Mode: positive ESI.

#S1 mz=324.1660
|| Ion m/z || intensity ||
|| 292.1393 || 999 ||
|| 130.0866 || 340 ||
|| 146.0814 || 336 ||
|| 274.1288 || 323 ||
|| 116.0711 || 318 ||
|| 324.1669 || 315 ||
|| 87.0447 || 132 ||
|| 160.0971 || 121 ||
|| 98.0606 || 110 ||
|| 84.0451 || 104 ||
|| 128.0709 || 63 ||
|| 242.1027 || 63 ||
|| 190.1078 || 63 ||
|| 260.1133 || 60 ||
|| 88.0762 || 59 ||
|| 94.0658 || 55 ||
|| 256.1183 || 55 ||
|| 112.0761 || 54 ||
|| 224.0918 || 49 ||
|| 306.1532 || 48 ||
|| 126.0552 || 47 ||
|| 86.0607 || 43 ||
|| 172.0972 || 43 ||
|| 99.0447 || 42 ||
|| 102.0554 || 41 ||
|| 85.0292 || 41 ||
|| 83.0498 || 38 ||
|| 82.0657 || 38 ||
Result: Ion formula C13H26NO8+; adduct and structure open. Class: Organooxygen compounds. (p = 1.00). It comes off at 0.8 min.
Peak formulas, by exact mass: 324.1669 = C13H26NO8+ precursor | 292.1393 = C12H22NO7+ (loss of CH4O) | 274.1288 = C12H20NO6+ (loss of CH6O2) | 260.1133 = C11H18NO6+ (loss of C2H8O2) | 256.1183 = C12H18NO5+ (loss of CH8O3) | 242.1027 = C11H16NO5+ (loss of C2H10O3) | 224.0918 = C11H14NO4+ | 190.1078 = C8H16NO4+ | 172.0972 = C8H14NO3+ | 160.0971 = C7H14NO3+ | 146.0814 = C6H12NO3+ | 130.0866 = C6H12NO2+ | 128.0709 = C6H10NO2+ | 126.0552 = C6H8NO2+ | 116.0711 = C5H10NO2+ | 112.0761 = C6H10NO+ | 102.0554 = C4H8NO2+ | 99.0447 = C5H7O2+ | 98.0606 = C5H8NO+ | 94.0658 = C6H8N+ | 88.0762 = C4H10NO+ | 87.0447 = C4H7O2+ | 86.0607 = C4H8NO+ | 85.0292 = C4H5O2+ | 84.0451 = C4H6NO+

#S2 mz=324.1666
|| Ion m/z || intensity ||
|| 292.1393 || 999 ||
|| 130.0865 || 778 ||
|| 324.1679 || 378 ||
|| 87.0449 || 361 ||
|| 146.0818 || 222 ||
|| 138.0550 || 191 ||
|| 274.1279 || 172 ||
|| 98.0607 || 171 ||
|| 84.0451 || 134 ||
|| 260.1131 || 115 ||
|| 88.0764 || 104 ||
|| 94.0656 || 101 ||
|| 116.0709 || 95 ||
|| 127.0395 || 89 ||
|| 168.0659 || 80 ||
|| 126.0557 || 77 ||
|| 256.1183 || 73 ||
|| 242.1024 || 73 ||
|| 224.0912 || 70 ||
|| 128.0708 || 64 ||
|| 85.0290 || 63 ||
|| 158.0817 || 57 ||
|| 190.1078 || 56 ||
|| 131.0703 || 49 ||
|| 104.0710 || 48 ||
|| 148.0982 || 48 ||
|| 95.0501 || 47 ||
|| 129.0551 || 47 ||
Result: Ion C13H26NO8+, likely [M+H]+ of C13H25NO8; structure open. (p = 0.97). It comes off at 0.9 min.
Peak formulas, by exact mass: 324.1679 = C13H26NO8+ precursor | 292.1393 = C12H22NO7+ (loss of CH4O) | 274.1279 = C12H20NO6+ (loss of CH6O2) | 260.1131 = C11H18NO6+ (loss of C2H8O2) | 256.1183 = C12H18NO5+ (loss of CH8O3) | 242.1024 = C11H16NO5+ (loss of C2H10O3) | 190.1078 = C8H16NO4+ | 168.0659 = C8H10NO3+ | 158.0817 = C7H12NO3+ | 148.0982 = C6H14NO3+ | 146.0818 = C6H12NO3+ | 138.0550 = C7H8NO2+ | 131.0703 = C6H11O3+ | 130.0865 = C6H12NO2+ | 129.0551 = C6H9O3+ | 128.0708 = C6H10NO2+ | 127.0395 = C6H7O3+ | 126.0557 = C6H8NO2+ | 116.0709 = C5H10NO2+ | 104.0710 = C4H10NO2+ | 98.0607 = C5H8NO+ | 95.0501 = C6H7O+ | 94.0656 = C6H8N+ | 88.0764 = C4H10NO+ | 87.0449 = C4H7O2+ | 85.0290 = C4H5O2+ | 84.0451 = C4H6NO+

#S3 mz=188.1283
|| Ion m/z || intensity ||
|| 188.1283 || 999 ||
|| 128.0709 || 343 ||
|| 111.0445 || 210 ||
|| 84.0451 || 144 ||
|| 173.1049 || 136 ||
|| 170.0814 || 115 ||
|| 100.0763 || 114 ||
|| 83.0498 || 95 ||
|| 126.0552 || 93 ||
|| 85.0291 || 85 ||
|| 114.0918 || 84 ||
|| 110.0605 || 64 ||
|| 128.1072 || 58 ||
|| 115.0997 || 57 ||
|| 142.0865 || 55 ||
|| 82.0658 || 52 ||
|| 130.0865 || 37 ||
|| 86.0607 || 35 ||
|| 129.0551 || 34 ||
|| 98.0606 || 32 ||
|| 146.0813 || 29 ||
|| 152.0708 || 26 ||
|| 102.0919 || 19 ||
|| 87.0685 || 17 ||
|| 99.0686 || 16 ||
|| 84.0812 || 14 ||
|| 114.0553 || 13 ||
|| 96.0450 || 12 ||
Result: Ion formula C9H18NO3+; adduct and structure open. (p = 0.99). It comes off at 0.7 min.
Peak formulas, by exact mass: 188.1283 = C9H18NO3+ precursor | 146.0813 = C6H12NO3+ (loss of C3H6) | 142.0865 = C7H12NO2+ (loss of C2H6O) | 130.0865 = C6H12NO2+ (loss of C3H6O) | 129.0551 = C6H9O3+ (loss of C3H9N) | 128.1072 = C7H14NO+ (loss of C2H4O2) | 128.0709 = C6H10NO2+ (loss of C3H8O) | 126.0552 = C6H8NO2+ (loss of C3H10O) | 114.0918 = C6H12NO+ (loss of C3H6O2) | 111.0445 = C6H7O2+ (loss of C3H11NO) | 110.0605 = C6H8NO+ (loss of C3H10O2) | 102.0919 = C5H12NO+ (loss of C4H6O2) | 100.0763 = C5H10NO+ (loss of C4H8O2) | 98.0606 = C5H8NO+ (loss of C4H10O2) | 86.0607 = C4H8NO+ | 85.0291 = C4H5O2+ | 84.0812 = C5H10N+ | 84.0451 = C4H6NO+ | 83.0498 = C5H7O+ | 82.0658 = C5H8N+

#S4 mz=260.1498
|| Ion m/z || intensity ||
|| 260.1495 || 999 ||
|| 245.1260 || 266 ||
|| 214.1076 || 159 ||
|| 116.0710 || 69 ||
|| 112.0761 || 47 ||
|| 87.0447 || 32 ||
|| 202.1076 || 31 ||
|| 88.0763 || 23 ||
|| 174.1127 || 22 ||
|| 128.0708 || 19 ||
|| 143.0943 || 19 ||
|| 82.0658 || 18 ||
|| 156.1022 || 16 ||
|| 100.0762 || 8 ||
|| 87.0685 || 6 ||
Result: Ion formula C12H22NO5+; adduct and structure open. (p = 0.99). It comes off at 0.8 min.
Peak formulas, by exact mass: 260.1495 = C12H22NO5+ precursor | 214.1076 = C10H16NO4+ (loss of C2H6O) | 202.1076 = C9H16NO4+ (loss of C3H6O) | 174.1127 = C8H16NO3+ (loss of C4H6O2) | 156.1022 = C8H14NO2+ | 128.0708 = C6H10NO2+ | 116.0710 = C5H10NO2+ | 112.0761 = C6H10NO+ | 88.0763 = C4H10NO+ | 87.0447 = C4H7O2+ | 82.0658 = C5H8N+

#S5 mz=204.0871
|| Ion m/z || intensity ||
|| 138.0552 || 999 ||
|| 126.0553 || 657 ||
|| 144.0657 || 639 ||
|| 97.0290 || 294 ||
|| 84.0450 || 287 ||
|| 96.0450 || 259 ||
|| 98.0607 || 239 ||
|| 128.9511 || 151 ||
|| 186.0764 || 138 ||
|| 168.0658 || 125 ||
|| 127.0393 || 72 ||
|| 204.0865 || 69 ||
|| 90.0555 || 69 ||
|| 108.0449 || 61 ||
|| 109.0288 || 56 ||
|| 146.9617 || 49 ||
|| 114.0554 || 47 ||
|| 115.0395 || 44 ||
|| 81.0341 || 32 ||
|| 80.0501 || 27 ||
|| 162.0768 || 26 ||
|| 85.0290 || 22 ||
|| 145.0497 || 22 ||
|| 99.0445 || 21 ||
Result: Ion formula C8H14NO5+; adduct and structure open. Class: Organooxygen compounds. Possibly formed in the source. (p = 1.00). It comes off at 0.7 min.
Peak formulas, by exact mass: 204.0865 = C8H14NO5+ precursor | 186.0764 = C8H12NO4+ (loss of H2O) | 168.0658 = C8H10NO3+ (loss of 2 H2O) | 144.0657 = C6H10NO3+ (loss of C2H4O2) | 138.0552 = C7H8NO2+ (loss of CH6O3) | 127.0393 = C6H7O3+ (loss of C2H7NO2) | 126.0553 = C6H8NO2+ (loss of C2H6O3) | 115.0395 = C5H7O3+ (loss of C3H7NO2) | 114.0554 = C5H8NO2+ (loss of C3H6O3) | 109.0288 = C6H5O2+ (loss of C2H9NO3) | 108.0449 = C6H6NO+ (loss of C2H8O4) | 98.0607 = C5H8NO+ | 97.0290 = C5H5O2+ | 96.0450 = C5H6NO+ | 90.0555 = C3H8NO2+ | 84.0450 = C4H6NO+

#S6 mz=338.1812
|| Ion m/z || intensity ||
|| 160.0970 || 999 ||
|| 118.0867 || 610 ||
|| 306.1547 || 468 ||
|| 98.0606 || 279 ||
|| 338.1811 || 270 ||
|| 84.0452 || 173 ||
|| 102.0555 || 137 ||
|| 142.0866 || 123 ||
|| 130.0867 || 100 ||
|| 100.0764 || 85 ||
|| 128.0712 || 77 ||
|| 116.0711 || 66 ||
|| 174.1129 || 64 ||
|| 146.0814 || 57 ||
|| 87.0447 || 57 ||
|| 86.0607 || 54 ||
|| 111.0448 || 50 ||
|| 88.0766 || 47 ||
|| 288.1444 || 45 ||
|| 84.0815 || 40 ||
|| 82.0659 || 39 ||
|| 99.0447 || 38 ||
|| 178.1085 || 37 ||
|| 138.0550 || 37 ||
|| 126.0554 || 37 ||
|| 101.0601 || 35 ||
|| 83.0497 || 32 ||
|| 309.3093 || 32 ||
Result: Ion C14H28NO8+, likely [M+H]+ of C14H27NO8; structure open. Class: Organooxygen compounds. (p = 0.96). It comes off at 0.9 min.
Peak formulas, by exact mass: 338.1811 = C14H28NO8+ precursor | 306.1547 = C13H24NO7+ (loss of CH4O) | 288.1444 = C13H22NO6+ (loss of CH6O2) | 174.1129 = C8H16NO3+ | 160.0970 = C7H14NO3+ | 146.0814 = C6H12NO3+ | 142.0866 = C7H12NO2+ | 130.0867 = C6H12NO2+ | 128.0712 = C6H10NO2+ | 118.0867 = C5H12NO2+ | 116.0711 = C5H10NO2+ | 111.0448 = C6H7O2+ | 102.0555 = C4H8NO2+ | 100.0764 = C5H10NO+ | 98.0606 = C5H8NO+ | 88.0766 = C4H10NO+ | 87.0447 = C4H7O2+ | 86.0607 = C4H8NO+ | 84.0452 = C4H6NO+

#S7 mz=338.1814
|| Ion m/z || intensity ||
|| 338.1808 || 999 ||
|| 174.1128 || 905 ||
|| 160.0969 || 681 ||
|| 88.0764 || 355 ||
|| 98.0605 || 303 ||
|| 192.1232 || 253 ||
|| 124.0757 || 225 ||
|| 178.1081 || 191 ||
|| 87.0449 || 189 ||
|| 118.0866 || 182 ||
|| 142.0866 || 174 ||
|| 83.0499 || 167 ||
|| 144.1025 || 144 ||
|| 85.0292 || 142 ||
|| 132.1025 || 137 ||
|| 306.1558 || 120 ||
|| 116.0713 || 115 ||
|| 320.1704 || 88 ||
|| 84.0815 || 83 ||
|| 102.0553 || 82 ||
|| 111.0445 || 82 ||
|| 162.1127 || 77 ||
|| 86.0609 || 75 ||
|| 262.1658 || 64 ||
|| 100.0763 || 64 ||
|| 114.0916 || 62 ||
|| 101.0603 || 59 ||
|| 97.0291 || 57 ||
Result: Ion formula C14H28NO8+; adduct and structure open. (p = 0.99). It comes off at 0.6 min.
Peak formulas, by exact mass: 338.1808 = C14H28NO8+ precursor | 320.1704 = C14H26NO7+ (loss of H2O) | 306.1558 = C13H24NO7+ (loss of CH4O) | 262.1658 = C12H24NO5+ (loss of C2H4O3) | 192.1232 = C8H18NO4+ | 178.1081 = C7H16NO4+ | 174.1128 = C8H16NO3+ | 162.1127 = C7H16NO3+ | 160.0969 = C7H14NO3+ | 144.1025 = C7H14NO2+ | 142.0866 = C7H12NO2+ | 132.1025 = C6H14NO2+ | 124.0757 = C7H10NO+ | 118.0866 = C5H12NO2+ | 116.0713 = C5H10NO2+ | 114.0916 = C6H12NO+ | 111.0445 = C6H7O2+ | 102.0553 = C4H8NO2+ | 101.0603 = C5H9O2+ | 100.0763 = C5H10NO+ | 98.0605 = C5H8NO+ | 97.0291 = C5H5O2+ | 88.0764 = C4H10NO+ | 87.0449 = C4H7O2+ | 86.0609 = C4H8NO+ | 85.0292 = C4H5O2+ | 84.0815 = C5H10N+ | 83.0499 = C5H7O+

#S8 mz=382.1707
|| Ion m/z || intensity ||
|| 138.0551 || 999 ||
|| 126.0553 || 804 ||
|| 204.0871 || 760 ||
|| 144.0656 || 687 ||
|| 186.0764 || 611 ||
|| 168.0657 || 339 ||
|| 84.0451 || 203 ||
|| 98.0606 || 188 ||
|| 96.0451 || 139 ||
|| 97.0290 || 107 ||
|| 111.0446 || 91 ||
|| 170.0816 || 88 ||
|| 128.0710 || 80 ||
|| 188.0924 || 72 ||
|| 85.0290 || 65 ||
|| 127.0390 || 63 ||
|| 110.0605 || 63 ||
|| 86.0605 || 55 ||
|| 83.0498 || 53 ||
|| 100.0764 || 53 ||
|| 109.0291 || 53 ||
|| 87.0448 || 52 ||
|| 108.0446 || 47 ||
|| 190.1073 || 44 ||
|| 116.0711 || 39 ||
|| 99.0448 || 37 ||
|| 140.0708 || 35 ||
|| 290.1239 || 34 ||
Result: Ion C15H28NO10+, likely [M+H]+ of C15H27NO10; structure open. Class: Organooxygen compounds. (p = 0.99). It comes off at 0.8 min.
Peak formulas, by exact mass: 204.0871 = C8H14NO5+ | 190.1073 = C8H16NO4+ | 188.0924 = C8H14NO4+ | 186.0764 = C8H12NO4+ | 170.0816 = C8H12NO3+ | 168.0657 = C8H10NO3+ | 144.0656 = C6H10NO3+ | 138.0551 = C7H8NO2+ | 128.0710 = C6H10NO2+ | 127.0390 = C6H7O3+ | 126.0553 = C6H8NO2+ | 111.0446 = C6H7O2+ | 110.0605 = C6H8NO+ | 109.0291 = C6H5O2+ | 108.0446 = C6H6NO+ | 100.0764 = C5H10NO+ | 98.0606 = C5H8NO+ | 97.0290 = C5H5O2+ | 96.0451 = C5H6NO+ | 87.0448 = C4H7O2+ | 86.0605 = C4H8NO+ | 85.0290 = C4H5O2+ | 84.0451 = C4H6NO+ | 83.0498 = C5H7O+

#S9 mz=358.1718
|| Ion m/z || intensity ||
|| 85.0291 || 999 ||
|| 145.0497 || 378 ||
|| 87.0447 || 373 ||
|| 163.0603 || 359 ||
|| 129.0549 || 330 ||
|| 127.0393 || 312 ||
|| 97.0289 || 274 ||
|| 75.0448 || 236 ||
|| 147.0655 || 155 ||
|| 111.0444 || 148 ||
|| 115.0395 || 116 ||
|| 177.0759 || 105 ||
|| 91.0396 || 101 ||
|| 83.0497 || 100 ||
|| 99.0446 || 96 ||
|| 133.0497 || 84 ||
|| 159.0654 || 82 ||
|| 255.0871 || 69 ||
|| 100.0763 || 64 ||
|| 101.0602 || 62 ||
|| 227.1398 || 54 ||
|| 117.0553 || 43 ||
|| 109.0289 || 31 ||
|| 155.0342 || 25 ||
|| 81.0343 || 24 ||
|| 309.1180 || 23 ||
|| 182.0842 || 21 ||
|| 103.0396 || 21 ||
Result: Ion C13H28NO10+, likely [M+NH4]+ of C13H24O10; structure open. Class: Organooxygen compounds. (p = 0.99). It comes off at 0.8 min.
Peak formulas, by exact mass: 255.0871 = C12H15O6+ | 177.0759 = C7H13O5+ | 163.0603 = C6H11O5+ | 159.0654 = C7H11O4+ | 147.0655 = C6H11O4+ | 145.0497 = C6H9O4+ | 133.0497 = C5H9O4+ | 129.0549 = C6H9O3+ | 127.0393 = C6H7O3+ | 117.0553 = C5H9O3+ | 115.0395 = C5H7O3+ | 111.0444 = C6H7O2+ | 101.0602 = C5H9O2+ | 99.0446 = C5H7O2+ | 97.0289 = C5H5O2+ | 91.0396 = C3H7O3+ | 87.0447 = C4H7O2+ | 85.0291 = C4H5O2+ | 83.0497 = C5H7O+ | 75.0448 = C3H7O2+

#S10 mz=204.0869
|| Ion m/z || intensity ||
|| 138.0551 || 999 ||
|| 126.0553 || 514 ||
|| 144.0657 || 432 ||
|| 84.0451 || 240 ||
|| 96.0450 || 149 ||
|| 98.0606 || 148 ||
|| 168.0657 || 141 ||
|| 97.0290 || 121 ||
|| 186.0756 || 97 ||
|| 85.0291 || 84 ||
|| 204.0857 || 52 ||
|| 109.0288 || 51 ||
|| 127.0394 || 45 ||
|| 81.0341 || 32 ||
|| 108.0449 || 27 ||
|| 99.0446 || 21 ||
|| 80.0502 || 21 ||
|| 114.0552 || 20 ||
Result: Ion formula C8H14NO5+; adduct and structure open. Possibly formed in the source. (p = 1.00). It comes off at 0.6 min.
Peak formulas, by exact mass: 204.0857 = C8H14NO5+ precursor | 186.0756 = C8H12NO4+ (loss of H2O) | 168.0657 = C8H10NO3+ (loss of 2 H2O) | 144.0657 = C6H10NO3+ (loss of C2H4O2) | 138.0551 = C7H8NO2+ (loss of CH6O3) | 127.0394 = C6H7O3+ (loss of C2H7NO2) | 126.0553 = C6H8NO2+ (loss of C2H6O3) | 109.0288 = C6H5O2+ (loss of C2H9NO3) | 98.0606 = C5H8NO+ | 97.0290 = C5H5O2+ | 96.0450 = C5H6NO+ | 85.0291 = C4H5O2+ | 84.0451 = C4H6NO+

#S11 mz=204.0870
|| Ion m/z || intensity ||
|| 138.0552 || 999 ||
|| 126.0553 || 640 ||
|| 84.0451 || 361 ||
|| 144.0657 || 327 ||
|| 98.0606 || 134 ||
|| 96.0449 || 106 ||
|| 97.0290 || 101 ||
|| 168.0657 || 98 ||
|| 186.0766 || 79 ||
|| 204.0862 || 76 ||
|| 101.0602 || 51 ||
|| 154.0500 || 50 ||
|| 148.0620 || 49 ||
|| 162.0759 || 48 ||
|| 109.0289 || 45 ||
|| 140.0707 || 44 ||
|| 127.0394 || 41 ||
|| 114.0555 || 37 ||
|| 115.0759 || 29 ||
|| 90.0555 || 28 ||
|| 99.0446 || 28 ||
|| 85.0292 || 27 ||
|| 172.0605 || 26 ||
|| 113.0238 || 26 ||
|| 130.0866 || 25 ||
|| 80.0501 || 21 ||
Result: Ion formula C8H14NO5+; adduct and structure open. Class: Organooxygen compounds. Possibly formed in the source. (p = 1.00). It comes off at 0.8 min.
Peak formulas, by exact mass: 204.0862 = C8H14NO5+ precursor | 186.0766 = C8H12NO4+ (loss of H2O) | 168.0657 = C8H10NO3+ (loss of 2 H2O) | 162.0759 = C6H12NO4+ (loss of C2H2O) | 154.0500 = C7H8NO3+ (loss of CH6O2) | 148.0620 = C5H10NO4+ (loss of C3H4O) | 144.0657 = C6H10NO3+ (loss of C2H4O2) | 140.0707 = C7H10NO2+ (loss of CH2O2 + H2O) | 138.0552 = C7H8NO2+ (loss of CH6O3) | 127.0394 = C6H7O3+ (loss of C2H7NO2) | 126.0553 = C6H8NO2+ (loss of C2H6O3) | 109.0289 = C6H5O2+ (loss of C2H9NO3) | 101.0602 = C5H9O2+ | 98.0606 = C5H8NO+ | 97.0290 = C5H5O2+ | 96.0449 = C5H6NO+ | 84.0451 = C4H6NO+

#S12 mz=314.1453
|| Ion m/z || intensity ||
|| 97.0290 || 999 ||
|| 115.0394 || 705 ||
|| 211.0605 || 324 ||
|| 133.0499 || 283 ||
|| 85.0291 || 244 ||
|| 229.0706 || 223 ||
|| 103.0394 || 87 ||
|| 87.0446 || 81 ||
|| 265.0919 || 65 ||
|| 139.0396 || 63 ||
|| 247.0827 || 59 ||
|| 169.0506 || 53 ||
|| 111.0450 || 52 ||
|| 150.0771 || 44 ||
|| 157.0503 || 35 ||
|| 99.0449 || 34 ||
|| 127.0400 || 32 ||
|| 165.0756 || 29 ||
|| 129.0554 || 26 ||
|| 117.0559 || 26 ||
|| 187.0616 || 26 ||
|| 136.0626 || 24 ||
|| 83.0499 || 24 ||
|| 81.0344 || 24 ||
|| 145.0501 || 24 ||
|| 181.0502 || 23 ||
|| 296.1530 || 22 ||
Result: Ion C11H24NO9+, likely [M+NH4]+ of C11H20O9; structure open. Class: Organooxygen compounds. (p = 0.97). It comes off at 0.8 min.
Peak formulas, by exact mass: 265.0919 = C10H17O8+ (loss of CH7NO) | 247.0827 = C10H15O7+ (loss of CH9NO2) | 229.0706 = C10H13O6+ (loss of CH11NO3) | 211.0605 = C10H11O5+ | 169.0506 = C8H9O4+ | 150.0771 = C5H12NO4+ | 139.0396 = C7H7O3+ | 133.0499 = C5H9O4+ | 115.0394 = C5H7O3+ | 111.0450 = C6H7O2+ | 103.0394 = C4H7O3+ | 97.0290 = C5H5O2+ | 87.0446 = C4H7O2+ | 85.0291 = C4H5O2+

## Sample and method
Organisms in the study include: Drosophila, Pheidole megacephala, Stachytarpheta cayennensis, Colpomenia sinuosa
Instrument: Q Exactive
Method: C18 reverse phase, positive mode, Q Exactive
Latitude and longitude as deposited: 21.64 N, 158.06 W
Extract: methanol (100%)
Material: seawater dissolved organic matter
Project: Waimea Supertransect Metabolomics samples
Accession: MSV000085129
